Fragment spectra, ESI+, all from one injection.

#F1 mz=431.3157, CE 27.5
{67.0551 | 146 [C5H7+] / 81.0706 | 104 [C6H9+] / 85.0654 | 115 [C5H9O+] / 93.0704 | 122 [C7H9+] / 95.0861 | 116 [C7H11+] / 105.0704 | 107 [C8H9+] / 107.0860 | 132 [C8H11+] / 109.1016 | 115 [C8H13+] / 121.1014 | 183 [C9H13+] / 131.0856 | 84 [C10H11+] / 133.1014 | 150 [C10H13+] / 145.1011 | 123 [C11H13+] / 147.1168 | 178 [C11H15+] / 157.1013 | 383 [C12H13+] / 159.1169 | 187 [C12H15+] / 171.1171 | 92 [C13H15+] / 197.1323 | 76 [C15H17+] / 253.1952 | 519 [C19H25+] / 271.2056 | 1000 [C19H27O+] / 272.2092 | 90 / 355.2629 | 106 [C24H35O2+ (loss of C3H8O2)] / 413.3047 | 355 [C27H41O3+ (loss of H2O)]}
What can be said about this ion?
Composition C27H43O4+; not identified further. Confidence 1.00.

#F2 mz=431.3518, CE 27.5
{55.0552 | 63 [C4H7+] / 57.0708 | 265 [C4H9+] / 69.0443 | 75 / 69.0707 | 102 [C5H9+] / 71.0863 | 162 [C5H11+] / 81.0706 | 115 [C6H9+] / 83.0861 | 60 [C6H11+] / 85.1019 | 112 [C6H13+] / 93.0704 | 70 [C7H9+] / 95.0860 | 113 [C7H11+] / 137.0598 | 182 [C8H9O2+] / 149.0600 | 53 [C9H9O2+] / 151.0755 | 366 [C9H11O2+] / 165.0549 | 114 [C9H9O3+] / 165.0912 | 127 [C10H13O2+] / 167.0704 | 1000 [C9H11O3+] / 175.0755 | 60 [C11H11O2+] / 189.0913 | 77 [C12H13O2+] / 193.0861 | 102 [C11H13O3+] / 203.1066 | 60 [C13H15O2+] / 207.1017 | 128 [C12H15O3+] / 431.3518 | 268 [C28H47O3+ (precursor)]}
Best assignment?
Composition C28H47O3+; not identified further. Confidence 0.99.

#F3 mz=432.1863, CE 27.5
{57.0344 | 141 [C3H5O+] / 69.0343 | 575 [C4H5O+] / 70.0659 | 315 / 72.0816 | 376 / 85.0290 | 456 [C4H5O2+] / 86.0970 | 1000 / 87.0448 | 365 [C4H7O2+] / 87.1004 | 186 / 97.0289 | 473 [C5H5O2+] / 110.0715 | 135 / 115.0393 | 600 [C5H7O3+] / 116.0709 | 114 / 120.0810 | 315 / 121.0650 | 235 [C8H9O+] / 127.0392 | 173 [C6H7O3+] / 128.1073 | 198 / 132.0805 | 117 / 133.0496 | 580 [C5H9O4+] / 159.0917 | 319 / 201.1236 | 122 / 245.0919 | 180 / 262.1194 | 115}
What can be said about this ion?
Composition C19H30NO10+; not identified further. Confidence 0.99.

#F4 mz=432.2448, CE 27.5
{55.0551 | 64 [C4H7+] / 69.0706 | 84 [C5H9+] / 70.0659 | 255 [C4H8N+] / 72.0815 | 651 [C4H10N+] / 84.0451 | 58 [C4H6NO+] / 84.0814 | 91 [C5H10N+] / 86.0970 | 1000 [C5H12N+] / 87.0559 | 98 [C3H7N2O+] / 96.0813 | 50 [C6H10N+] / 98.0241 | 52 [C4H4NO2+] / 110.0716 | 121 [C5H8N3+] / 129.1023 | 72 [C6H13N2O+] / 141.1022 | 153 [C7H13N2O+] / 155.1178 | 156 [C8H15N2O+] / 173.1287 | 65 [C8H17N2O2+] / 183.1129 | 107 [C9H15N2O2+] / 186.1234 | 58 [C8H16N3O2+] / 200.1394 | 538 [C9H18N3O2+] / 201.1236 | 59 [C9H17N2O3+] / 205.1180 | 51 [C8H17N2O4+] / 228.1342 | 264 [C10H18N3O3+] / 327.2021 | 81}
Which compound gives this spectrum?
Ion C18H34N5O7+, likely [M+H]+ of C18H33N5O7; structure open. Confidence 0.98.

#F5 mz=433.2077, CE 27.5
{70.0659 | 145 [C4H8N+] / 72.0815 | 932 [C4H10N+] / 84.0450 | 310 [C4H6NO+] / 86.0971 | 261 [C5H12N+] / 102.0554 | 219 [C4H8NO2+] / 121.0287 | 186 [C7H5O2+] / 136.0757 | 180 [C8H10NO+] / 138.0913 | 141 [C8H12NO+] / 146.0601 | 463 [C9H8NO+] / 159.0917 | 267 [C10H11N2+] / 183.1129 | 266 [C9H15N2O2+] / 188.0706 | 1000 [C11H10NO2+] / 201.1234 | 499 [C9H17N2O3+] / 203.0339 | 159 [C11H7O4+] / 205.0972 | 577 [C11H13N2O2+] / 229.1181 | 157 [C10H17N2O4+] / 272.2220 | 231 / 321.0756 | 228 / 349.0705 | 288 / 359.0910 | 144 / 387.0861 | 201 / 415.0799 | 241}
Best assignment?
Ion C21H29N4O6+, likely [M+H]+ of C21H28N4O6; structure open. Confidence 0.95.
Possible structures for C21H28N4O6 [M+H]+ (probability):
0.49 CC(C)C(NC(=O)C(N)CCC(=O)O)C(=O)NC(Cc1c[nH]c2ccccc12)C(=O)O
0.51 not listed
